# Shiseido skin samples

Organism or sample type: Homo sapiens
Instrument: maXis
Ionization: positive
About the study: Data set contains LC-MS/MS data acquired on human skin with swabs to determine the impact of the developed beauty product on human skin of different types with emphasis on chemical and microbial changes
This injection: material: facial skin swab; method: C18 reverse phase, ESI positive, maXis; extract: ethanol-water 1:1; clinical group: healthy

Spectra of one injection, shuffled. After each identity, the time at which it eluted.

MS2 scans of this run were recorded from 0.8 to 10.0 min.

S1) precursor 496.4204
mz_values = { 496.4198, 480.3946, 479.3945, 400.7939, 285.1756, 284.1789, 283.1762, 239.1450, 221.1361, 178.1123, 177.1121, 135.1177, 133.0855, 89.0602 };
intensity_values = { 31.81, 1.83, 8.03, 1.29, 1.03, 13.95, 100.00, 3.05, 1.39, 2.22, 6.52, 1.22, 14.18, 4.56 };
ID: Likely formula C26H54O7 ([M+NH4]+, ion C26H58NO7+). Estimated probability 0.97. Retention 7.2 min.
Peak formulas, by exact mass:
283.1762 = C12H27O7+
479.3945 = C26H55O7+ (NH3 lost)
496.4198 = precursor
Candidates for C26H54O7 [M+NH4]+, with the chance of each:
3,6,9,12,15,18-Hexaoxadotriacontan-1-ol, CCCCCCCCCCCCCCOCCOCCOCCOCCOCCOCCO, p=28%
CCCCCCCCCCCCC(C)OCCOCCOCCOCCOCCOCCO (in silico), p=5%
other, p=67%

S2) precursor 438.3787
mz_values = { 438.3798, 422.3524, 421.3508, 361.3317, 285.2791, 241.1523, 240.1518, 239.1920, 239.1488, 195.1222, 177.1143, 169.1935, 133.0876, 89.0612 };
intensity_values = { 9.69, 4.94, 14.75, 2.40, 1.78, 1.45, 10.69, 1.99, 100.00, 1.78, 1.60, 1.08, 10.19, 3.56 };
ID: Likely formula C23H48O6 ([M+NH4]+, ion C23H52NO6+). Class: Organooxygen compounds. Estimated probability 0.93. Retention 6.9 min.
Peak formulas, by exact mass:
239.1488 = C10H23O6+
421.3508 = C23H49O6+ (NH3 lost)
438.3798 = precursor
Candidates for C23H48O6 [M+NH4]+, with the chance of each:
2-[2-[2-[2-(2-tridecoxyethoxy)ethoxy]ethoxy]ethoxy]ethanol, CCCCCCCCCCCCCOCCOCCOCCOCCOCCO, p=16%
CCCCCCCCCCCC(C)OCCOCCOCCOCCOCCO (in silico), p=12%
other, p=72%

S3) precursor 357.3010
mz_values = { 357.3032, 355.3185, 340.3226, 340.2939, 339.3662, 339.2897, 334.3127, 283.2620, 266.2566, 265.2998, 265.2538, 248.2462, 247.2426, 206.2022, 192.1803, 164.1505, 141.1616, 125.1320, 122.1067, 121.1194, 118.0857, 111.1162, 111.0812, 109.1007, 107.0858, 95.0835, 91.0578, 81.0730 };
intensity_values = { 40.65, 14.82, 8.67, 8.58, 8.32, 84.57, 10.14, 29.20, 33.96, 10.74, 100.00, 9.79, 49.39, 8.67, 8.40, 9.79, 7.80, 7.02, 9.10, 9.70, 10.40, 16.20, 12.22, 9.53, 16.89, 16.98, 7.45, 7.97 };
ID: Ion formula C21H41O4+; adduct and structure open. Estimated probability 1.00. Retention 7.4 min.
Peak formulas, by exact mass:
107.0858 = C8H11+
109.1007 = C8H13+
111.0812 = C7H11O+
111.1162 = C8H15+
125.1320 = C9H17+
247.2426 = C18H31+
265.2538 = C18H33O+ (C3H8O3 lost)
283.2620 = C18H35O2+ (C3H6O2 lost)
339.2897 = C21H39O3+ (H2O lost)
357.3032 = precursor

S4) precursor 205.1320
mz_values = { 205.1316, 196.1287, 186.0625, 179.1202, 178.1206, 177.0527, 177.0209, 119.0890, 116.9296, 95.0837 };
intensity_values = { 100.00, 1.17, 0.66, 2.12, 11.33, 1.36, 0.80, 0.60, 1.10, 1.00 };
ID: Ion formula C10H18N2NaO+; adduct and structure open. Estimated probability 0.94. Retention 3.2 min.
Peak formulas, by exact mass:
178.1206 = C9H17NNaO+ (HCN lost)
205.1316 = precursor

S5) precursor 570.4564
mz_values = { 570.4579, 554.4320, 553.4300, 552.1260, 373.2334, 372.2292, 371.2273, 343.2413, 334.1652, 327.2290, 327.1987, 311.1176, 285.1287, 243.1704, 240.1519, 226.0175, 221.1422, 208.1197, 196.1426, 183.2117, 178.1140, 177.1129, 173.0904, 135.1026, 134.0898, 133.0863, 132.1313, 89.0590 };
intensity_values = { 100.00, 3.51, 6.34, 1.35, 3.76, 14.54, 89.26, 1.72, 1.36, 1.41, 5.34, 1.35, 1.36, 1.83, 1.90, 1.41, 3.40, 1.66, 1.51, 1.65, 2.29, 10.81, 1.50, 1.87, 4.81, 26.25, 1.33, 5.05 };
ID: Likely formula C29H60O9 ([M+NH4]+, ion C29H64NO9+). Estimated probability 0.91. Retention 6.9 min.
Peak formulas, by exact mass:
89.0590 = C4H9O2+
133.0863 = C6H13O3+
177.1129 = C8H17O4+
327.1987 = C14H31O8+
371.2273 = C16H35O9+
553.4300 = C29H61O9+ (NH3 lost)
570.4579 = precursor
Candidates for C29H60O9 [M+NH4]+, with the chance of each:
CCCCCCCCCCCC(C)OCCOCCOCCOCCOCCOCCOCCOCCO, p=23%
CCCCCCCCCCCCCOCCOCCOCCOCCOCCOCCOCCOCCO, p=6%
CCCCCCC(CCCCCC)OCCOCCOCCOCCOCCOCCOCCOCCO (in silico), p=3%
other, p=68%

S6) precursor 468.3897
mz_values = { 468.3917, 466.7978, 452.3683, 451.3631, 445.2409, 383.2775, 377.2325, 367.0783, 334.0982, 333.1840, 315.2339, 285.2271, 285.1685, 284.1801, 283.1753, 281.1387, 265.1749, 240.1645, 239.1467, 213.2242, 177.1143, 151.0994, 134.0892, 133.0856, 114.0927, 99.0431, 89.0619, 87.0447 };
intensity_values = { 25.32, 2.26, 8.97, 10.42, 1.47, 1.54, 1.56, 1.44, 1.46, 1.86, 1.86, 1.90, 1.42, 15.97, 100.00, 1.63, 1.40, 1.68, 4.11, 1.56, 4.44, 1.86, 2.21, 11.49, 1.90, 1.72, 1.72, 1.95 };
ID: Likely formula C24H50O7 ([M+NH4]+, ion C24H54NO7+). Class: Organooxygen compounds. Estimated probability 0.93. Retention 6.6 min.
Peak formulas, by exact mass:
239.1467 = C10H23O6+
283.1753 = C12H27O7+
451.3631 = C24H51O7+ (NH3 lost)
468.3917 = precursor
Candidates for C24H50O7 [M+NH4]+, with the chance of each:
Hexaethylene glycol monododecyl ether, CCCCCCCCCCCCOCCOCCOCCOCCOCCOCCO, p=45%
CCCCCCCCCCC(C)OCCOCCOCCOCCOCCOCCO (in silico), p=4%
CCCCCCCC(CCCC)OCCOCCOCCOCCOCCOCCO, p=3%
other, p=48%

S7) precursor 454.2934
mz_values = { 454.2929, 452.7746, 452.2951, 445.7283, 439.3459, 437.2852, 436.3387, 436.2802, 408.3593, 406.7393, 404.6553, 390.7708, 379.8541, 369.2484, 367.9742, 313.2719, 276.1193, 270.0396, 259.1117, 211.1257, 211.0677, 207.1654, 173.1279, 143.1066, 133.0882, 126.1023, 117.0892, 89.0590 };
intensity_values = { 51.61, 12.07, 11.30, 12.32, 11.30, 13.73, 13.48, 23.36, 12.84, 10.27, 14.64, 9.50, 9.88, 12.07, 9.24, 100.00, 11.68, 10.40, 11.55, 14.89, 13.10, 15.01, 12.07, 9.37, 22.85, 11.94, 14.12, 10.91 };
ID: Lipid: LPE 16:0 (C21H44NO7P, [M+H]+). Retention 5.8 min.
Peak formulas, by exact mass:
89.0590 = C4H9O2+
117.0892 = C6H13O2+
143.1066 = C8H15O2+
276.1193 = C8H23NO7P+
313.2719 = C19H37O3+
436.2802 = C21H43NO6P+ (H2O lost)
454.2929 = precursor

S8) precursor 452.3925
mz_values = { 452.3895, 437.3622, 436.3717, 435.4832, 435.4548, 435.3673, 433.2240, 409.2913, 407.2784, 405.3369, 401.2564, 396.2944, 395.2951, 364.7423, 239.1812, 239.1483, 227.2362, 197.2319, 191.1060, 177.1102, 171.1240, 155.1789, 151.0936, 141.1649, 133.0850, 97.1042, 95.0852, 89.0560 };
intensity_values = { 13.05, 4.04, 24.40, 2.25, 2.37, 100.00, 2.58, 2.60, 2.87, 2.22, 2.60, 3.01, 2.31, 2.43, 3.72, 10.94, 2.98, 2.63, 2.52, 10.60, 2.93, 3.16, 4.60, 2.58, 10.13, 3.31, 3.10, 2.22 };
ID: Likely formula C24H50O6 ([M+NH4]+, ion C24H54NO6+). Class: Organooxygen compounds. Estimated probability 0.94. Retention 7.4 min.
Peak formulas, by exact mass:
239.1483 = C10H23O6+
435.3673 = C24H51O6+ (NH3 lost)
Candidates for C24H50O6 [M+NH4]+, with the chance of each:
CCCCCCCCCCCCCCOCCOCCOCCOCCOCCO, p=52%
other, p=48%

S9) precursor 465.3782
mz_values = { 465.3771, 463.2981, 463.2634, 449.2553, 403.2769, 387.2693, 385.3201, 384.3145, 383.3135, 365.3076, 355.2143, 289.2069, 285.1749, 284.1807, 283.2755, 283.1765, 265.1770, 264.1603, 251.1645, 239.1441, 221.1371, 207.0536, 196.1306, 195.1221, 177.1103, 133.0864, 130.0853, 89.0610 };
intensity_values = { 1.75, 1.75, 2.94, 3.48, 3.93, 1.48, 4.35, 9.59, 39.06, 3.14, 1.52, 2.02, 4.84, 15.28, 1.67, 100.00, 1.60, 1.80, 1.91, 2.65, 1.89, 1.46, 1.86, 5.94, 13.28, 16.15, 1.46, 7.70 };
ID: Likely formula C25H52O7 ([M+H]+, ion C25H53O7+). Estimated probability 0.93. Retention 6.9 min.
Peak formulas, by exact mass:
195.1221 = C8H19O5+
283.1765 = C12H27O7+
383.3135 = C23H43O4+ (C2H10O3 lost)
465.3771 = precursor
Candidates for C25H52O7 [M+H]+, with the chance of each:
CCCCCCCCCCCCCOCCOCCOCCOCCOCCOCCO, p=8%
CCCCCCCCC(CCCC)OCCOCCOCCOCCOCCOCCO, p=4%
CCCCCCCC(CCCCC)OCCOCCOCCOCCOCCOCCO, p=4%
CCCCCCCCCCCC(C)OCCOCCOCCOCCOCCOCCO (in silico), p=3%
other, p=81%

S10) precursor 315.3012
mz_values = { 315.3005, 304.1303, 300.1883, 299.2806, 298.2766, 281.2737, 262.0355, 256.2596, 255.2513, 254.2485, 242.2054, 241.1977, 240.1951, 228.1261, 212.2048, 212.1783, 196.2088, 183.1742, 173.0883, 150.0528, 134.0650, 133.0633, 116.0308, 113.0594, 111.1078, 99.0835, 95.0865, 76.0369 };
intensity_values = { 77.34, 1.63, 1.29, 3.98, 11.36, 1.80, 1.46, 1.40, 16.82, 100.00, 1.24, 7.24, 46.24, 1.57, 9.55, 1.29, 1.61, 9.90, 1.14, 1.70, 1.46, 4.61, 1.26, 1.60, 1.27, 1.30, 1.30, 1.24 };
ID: Likely formula C18H38N2O2 ([M+H]+, ion C18H39N2O2+). Estimated probability 0.94. Retention 5.1 min.
Peak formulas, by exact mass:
183.1742 = C12H23O+
254.2485 = C16H32NO+ (C2H7NO lost)
298.2766 = C18H36NO2+ (NH3 lost)
315.3005 = precursor

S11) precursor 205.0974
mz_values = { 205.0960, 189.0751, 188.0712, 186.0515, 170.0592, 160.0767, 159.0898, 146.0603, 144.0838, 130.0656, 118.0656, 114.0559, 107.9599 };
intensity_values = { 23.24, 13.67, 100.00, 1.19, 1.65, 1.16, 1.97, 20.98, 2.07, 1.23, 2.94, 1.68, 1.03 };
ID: Ion formula C11H13N2O2+; adduct and structure open. Class: Indoles and derivatives. Estimated probability 1.00. Retention 1.1 min.
Peak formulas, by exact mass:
146.0603 = C9H8NO+ (C2H5NO lost)
188.0712 = C11H10NO2+ (NH3 lost)
205.0960 = precursor

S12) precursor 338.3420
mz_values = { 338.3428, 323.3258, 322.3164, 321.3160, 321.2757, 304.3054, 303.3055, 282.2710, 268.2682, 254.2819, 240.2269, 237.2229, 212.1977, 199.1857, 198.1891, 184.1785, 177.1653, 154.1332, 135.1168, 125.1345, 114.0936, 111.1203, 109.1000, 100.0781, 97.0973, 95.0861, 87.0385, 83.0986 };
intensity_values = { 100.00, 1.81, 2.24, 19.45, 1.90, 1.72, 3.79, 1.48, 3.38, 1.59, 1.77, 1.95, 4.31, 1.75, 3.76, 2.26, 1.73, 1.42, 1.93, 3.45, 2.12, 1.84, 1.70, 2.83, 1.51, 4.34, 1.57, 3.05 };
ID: Ion formula C22H44NO+; adduct and structure open. Class: Fatty Acyls. Estimated probability 0.99. Retention 8.4 min.
Peak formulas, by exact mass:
95.0861 = C7H11+
109.1000 = C8H13+
125.1345 = C9H17+
135.1168 = C10H15+
177.1653 = C13H21+
237.2229 = C16H29O+
254.2819 = C17H36N+ (C5H8O lost)
303.3055 = C22H39+ (H2O + NH3 lost)
321.3160 = C22H41O+ (NH3 lost)
338.3428 = precursor
